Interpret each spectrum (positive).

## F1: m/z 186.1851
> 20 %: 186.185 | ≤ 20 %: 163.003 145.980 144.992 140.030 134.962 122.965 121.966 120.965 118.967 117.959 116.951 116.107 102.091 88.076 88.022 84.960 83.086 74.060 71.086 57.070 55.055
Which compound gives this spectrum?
C11H24NO+; most likely C11H23NO as [M+H]+. No structure assigned. Confidence 0.91. RT = 6.5 min.
Chance of each structure for C11H23NO [M+H]+: undecanamide, CCCCCCCCCCC(N)=O (0.44); none of these (0.56)
Assigned peaks: m/z 186.185 C11H24NO+ precursor; m/z 116.107 C6H14NO+ (C5H10 lost); m/z 102.091 C5H12NO+ (C6H12 lost); m/z 88.076 C4H10NO+ (C7H14 lost); m/z 83.086 C6H11+; m/z 74.060 C3H8NO+; m/z 71.086 C5H11+; m/z 57.070 C4H9+; m/z 55.055 C4H7+

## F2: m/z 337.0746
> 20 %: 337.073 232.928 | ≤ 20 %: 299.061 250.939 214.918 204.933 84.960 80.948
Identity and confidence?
No confident match or formula. RT = 6.8 min

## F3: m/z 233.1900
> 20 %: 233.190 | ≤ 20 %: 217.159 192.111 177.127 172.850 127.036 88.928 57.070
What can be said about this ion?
Ion formula C16H25O+; adduct and structure open. Confidence 0.98. RT = 7.4 min.
Assigned peaks: m/z 233.190 C16H25O+ precursor; m/z 217.159 C15H21O+ (CH4 lost); m/z 177.127 C12H17O+ (C4H8 lost); m/z 57.070 C4H9+

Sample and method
Source given for the study: food fermentation metagenome
MS platform: Q Exactive
Study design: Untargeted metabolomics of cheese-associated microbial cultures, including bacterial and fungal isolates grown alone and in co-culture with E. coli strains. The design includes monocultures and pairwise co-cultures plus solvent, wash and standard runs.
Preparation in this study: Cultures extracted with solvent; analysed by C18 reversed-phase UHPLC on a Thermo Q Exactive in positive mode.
Method: C18 RP-UHPLC positive, Q Exactive
Title: cheese cultures - Jan 2018
Accession: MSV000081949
